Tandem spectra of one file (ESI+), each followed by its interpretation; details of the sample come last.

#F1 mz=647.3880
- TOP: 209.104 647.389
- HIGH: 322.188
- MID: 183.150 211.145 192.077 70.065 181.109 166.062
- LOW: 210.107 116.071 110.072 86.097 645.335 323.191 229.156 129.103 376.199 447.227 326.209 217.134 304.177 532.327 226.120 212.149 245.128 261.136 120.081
Ion C31H51N8O7+, likely [M+H]+ of C31H50N8O7; structure open. Likely class: Polypeptides. Estimated probability 0.95. Retention time: 240 s.
Fragment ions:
  647.389 precursor
  326.209 C17H24N7+
  304.177 C15H22N5O2+
  229.156 C11H21N2O3+
  217.134 C13H17N2O+
  211.145 C11H19N2O2+
  209.104 C9H13N4O2+
  192.077 C9H10N3O2+
  181.109 C8H13N4O+
  166.062 C7H8N3O2+
  129.103 C6H13N2O+
  116.071 C5H10NO2+
  110.072 C5H8N3+
  86.097 C5H12N+
  70.065 C4H8N+

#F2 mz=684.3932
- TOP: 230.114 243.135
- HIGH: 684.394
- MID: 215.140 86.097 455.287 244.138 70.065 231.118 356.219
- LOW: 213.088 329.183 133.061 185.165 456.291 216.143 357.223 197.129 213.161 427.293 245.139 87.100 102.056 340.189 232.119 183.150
Ion C31H54N7O10+, likely [M+H]+ of C31H53N7O10; structure open. Likely class: Carboxylic acids and derivatives. Estimated probability 0.97. Retention time: 241 s.
Fragment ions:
  684.394 precursor
  455.287 C22H39N4O6+
  215.140 C10H19N2O3+
  185.165 C10H21N2O+
  133.061 C4H9N2O3+
  86.097 C5H12N+
  70.065 C4H8N+

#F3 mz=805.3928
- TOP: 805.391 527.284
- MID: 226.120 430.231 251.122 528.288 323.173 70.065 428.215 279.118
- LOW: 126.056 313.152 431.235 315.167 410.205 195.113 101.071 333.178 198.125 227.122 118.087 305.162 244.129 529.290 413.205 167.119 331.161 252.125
Ion C37H57N8O10S+, likely [M+H]+ of C37H56N8O10S; structure open. Estimated probability 0.91. Retention time: 241 s.
Fragment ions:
  805.391 precursor
  323.173 C16H19N8+
  279.118 C22H15+
  244.129 C10H18N3O4+
  198.125 C9H16N3O2+
  126.056 C6H8NO2+
  118.087 C5H12NO2+
  101.071 C4H9N2O+
  70.065 C4H8N+
Candidates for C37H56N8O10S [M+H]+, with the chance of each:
  CSCCC(N)C(=O)NC(Cc1ccccc1)C(=O)N1CCCC1C(=O)N1CCCC1C(=O)NC(CCC(N)=O)C(=O)NC(CO)C(=O)NC(C(=O)O)C(C)C (in silico) (19%)
  not listed (81%)

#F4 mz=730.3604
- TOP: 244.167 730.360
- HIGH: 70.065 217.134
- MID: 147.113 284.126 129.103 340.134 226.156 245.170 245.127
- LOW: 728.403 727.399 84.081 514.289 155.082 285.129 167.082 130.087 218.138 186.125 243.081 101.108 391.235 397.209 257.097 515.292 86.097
Ion C35H52N7O8S+, likely [M+H]+ of C35H51N7O8S; structure open. Estimated probability 0.93. Retention time: 241 s.
Fragment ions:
  730.360 precursor
  284.126 C13H14N7O+
  244.167 C11H22N3O3+
  226.156 C11H20N3O2+
  217.134 C13H17N2O+
  167.082 C8H11N2O2+
  155.082 C7H11N2O2+
  147.113 C6H15N2O2+
  130.087 C6H12NO2+
  129.103 C6H13N2O+
  84.081 C5H10N+
  70.065 C4H8N+
Candidates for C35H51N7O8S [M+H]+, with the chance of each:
  CSCCC(NC(=O)C1CCC(=O)N1)C(=O)N1CCCC1C(=O)NC(Cc1ccccc1)C(=O)N1CCCC1C(=O)NC(CCCCN)C(=O)O (in silico) (21%)
  not listed (79%)

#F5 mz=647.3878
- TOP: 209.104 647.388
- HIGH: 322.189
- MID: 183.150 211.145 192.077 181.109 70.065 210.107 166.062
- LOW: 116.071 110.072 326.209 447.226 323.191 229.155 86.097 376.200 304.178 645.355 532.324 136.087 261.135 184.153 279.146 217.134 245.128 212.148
Ion C31H51N8O7+, likely [M+H]+ of C31H50N8O7; structure open. Likely class: Polypeptides. Estimated probability 0.95. Retention time: 241 s.
Fragment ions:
  647.388 precursor
  304.178 C15H22N5O2+
  229.155 C11H21N2O3+
  211.145 C11H19N2O2+
  209.104 C9H13N4O2+
  192.077 C9H10N3O2+
  181.109 C8H13N4O+
  166.062 C7H8N3O2+
  116.071 C5H10NO2+
  110.072 C5H8N3+
  86.097 C5H12N+
  70.065 C4H8N+

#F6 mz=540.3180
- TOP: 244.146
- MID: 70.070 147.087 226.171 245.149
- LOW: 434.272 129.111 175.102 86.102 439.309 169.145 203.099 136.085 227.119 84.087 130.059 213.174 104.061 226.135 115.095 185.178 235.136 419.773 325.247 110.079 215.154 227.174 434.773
Ion formula C29H42N5O5+; adduct and structure open. This ion alone may not settle the call. Estimated probability 0.91. Retention time: 244 s.
Fragment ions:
  244.146 C16H20O2+•
  227.119 C14H15N2O+
  226.171 C17H22+•
  169.145 C8H17N4+
  147.087 C4H11N4O2+

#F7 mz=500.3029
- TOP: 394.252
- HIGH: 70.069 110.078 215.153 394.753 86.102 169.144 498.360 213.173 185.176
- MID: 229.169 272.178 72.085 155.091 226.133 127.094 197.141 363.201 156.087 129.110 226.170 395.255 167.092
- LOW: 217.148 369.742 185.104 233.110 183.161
Unassigned. Retention time: 246 s.

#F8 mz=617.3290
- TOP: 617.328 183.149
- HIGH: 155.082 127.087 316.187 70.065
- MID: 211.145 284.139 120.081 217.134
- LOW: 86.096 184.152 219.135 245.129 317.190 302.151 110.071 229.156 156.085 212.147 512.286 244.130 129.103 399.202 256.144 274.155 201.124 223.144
Ion C30H45N6O8+, likely [M+H]+ of C30H44N6O8; structure open. Likely class: Polypeptides. Estimated probability 0.99. Retention time: 252 s.
Fragment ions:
  617.328 precursor
  512.286 C27H38N5O5+
  316.187 C14H26N3O5+
  302.151 C16H20N3O3+
  284.139 C16H18N3O2+
  245.129 C14H17N2O2+
  244.130 C10H18N3O4+
  217.134 C13H17N2O+
  211.145 C11H19N2O2+
  155.082 C7H11N2O2+
  129.103 C6H13N2O+
  127.087 C6H11N2O+
  120.081 C8H10N+
  110.071 C5H8N3+
  86.096 C5H12N+
  70.065 C4H8N+
Candidates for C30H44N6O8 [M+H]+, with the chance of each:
  CC(C)CC(NC(=O)C1CCCN1C(=O)C(Cc1ccccc1)NC(=O)C1CCCN1C(=O)CN)C(=O)NC(CO)C(=O)O (in silico) (8%)
  CCC(C)C(NC(=O)C1CCCN1C(=O)C(Cc1ccccc1)NC(=O)C1CCCN1C(=O)CN)C(=O)NC(CO)C(=O)O (in silico) (8%)
  not listed (84%)

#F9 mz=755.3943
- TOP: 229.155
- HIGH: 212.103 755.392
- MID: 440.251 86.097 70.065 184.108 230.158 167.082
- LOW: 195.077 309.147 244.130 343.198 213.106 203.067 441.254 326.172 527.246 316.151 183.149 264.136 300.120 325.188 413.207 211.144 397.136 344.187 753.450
Ion C33H55N8O12+, likely [M+H]+ of C33H54N8O12; structure open. Estimated probability 0.96. Retention time: 255 s.
Fragment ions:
  755.392 precursor
  527.246 C22H35N6O9+
  309.147 C16H17N6O+
  229.155 C11H21N2O3+
  212.103 C9H14N3O3+
  195.077 C9H11N2O3+
  184.108 C8H14N3O2+
  167.082 C8H11N2O2+
  86.097 C5H12N+
  70.065 C4H8N+

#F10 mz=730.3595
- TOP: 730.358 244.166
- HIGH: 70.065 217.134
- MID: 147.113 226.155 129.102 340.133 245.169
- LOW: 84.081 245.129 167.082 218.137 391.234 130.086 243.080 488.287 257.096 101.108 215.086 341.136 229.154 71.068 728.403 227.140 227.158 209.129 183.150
Ion C35H52N7O8S+, likely [M+H]+ of C35H51N7O8S; structure open. Likely class: Carboxylic acids and derivatives. Estimated probability 0.99. Retention time: 256 s.
Fragment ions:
  730.358 precursor
  245.129 C14H17N2O2+
  244.166 C11H22N3O3+
  226.155 C11H20N3O2+
  217.134 C13H17N2O+
  167.082 C8H11N2O2+
  147.113 C6H15N2O2+
  130.086 C6H12NO2+
  129.102 C6H13N2O+
  84.081 C5H10N+
  70.065 C4H8N+

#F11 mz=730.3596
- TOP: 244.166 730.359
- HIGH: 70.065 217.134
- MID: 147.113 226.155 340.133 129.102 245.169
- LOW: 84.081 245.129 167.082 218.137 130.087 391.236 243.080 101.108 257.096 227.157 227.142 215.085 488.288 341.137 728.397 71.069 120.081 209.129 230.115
Ion C35H52N7O8S+, likely [M+H]+ of C35H51N7O8S; structure open. Likely class: Carboxylic acids and derivatives. Estimated probability 0.99. Retention time: 258 s.
Fragment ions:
  730.359 precursor
  245.129 C14H17N2O2+
  244.166 C11H22N3O3+
  226.155 C11H20N3O2+
  217.134 C13H17N2O+
  167.082 C8H11N2O2+
  147.113 C6H15N2O2+
  130.087 C6H12NO2+
  129.102 C6H13N2O+
  84.081 C5H10N+
  70.065 C4H8N+

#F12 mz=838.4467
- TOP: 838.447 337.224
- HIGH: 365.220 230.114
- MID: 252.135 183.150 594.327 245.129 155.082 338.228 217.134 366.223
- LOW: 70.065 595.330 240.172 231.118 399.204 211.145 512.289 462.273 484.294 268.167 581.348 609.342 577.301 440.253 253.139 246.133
Ion C41H60N9O10+, likely [M+H]+ of C41H59N9O10; structure open. Likely class: Peptidomimetics. Estimated probability 0.90. Retention time: 261 s.
Fragment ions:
  838.447 precursor
  337.224 C17H29N4O3+
  252.135 C14H20O4+•
  245.129 C14H17N2O2+
  217.134 C13H17N2O+
  155.082 C7H11N2O2+
  70.065 C4H8N+
Candidates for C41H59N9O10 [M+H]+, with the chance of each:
  CCC(C)C(NC(=O)C1CCCN1C(=O)CNC(=O)C1CCCN1C(=O)C(Cc1ccccc1)NC(=O)C1CCCN1)C(=O)N1CCCC1C(=O)NC(CC(N)=O)C(=O)O (43%)
  CC(C)CC(NC(=O)C1CCCN1C(=O)CNC(=O)C1CCCN1C(=O)C(Cc1ccccc1)NC(=O)C1CCCN1)C(=O)N1CCCC1C(=O)NC(CC(N)=O)C(=O)O (in silico) (3%)
  not listed (54%)

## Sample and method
Organism: Burkholderia
Mass spectrometer: impact
Preparation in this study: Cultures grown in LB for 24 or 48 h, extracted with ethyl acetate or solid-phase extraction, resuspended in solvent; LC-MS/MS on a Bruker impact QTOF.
Extract: solid-phase extraction
Strain: Burkholderia cenocepacia J2315
Medium: LB
Time: 24 h
Data set: Burkholderia trimethoprim LB
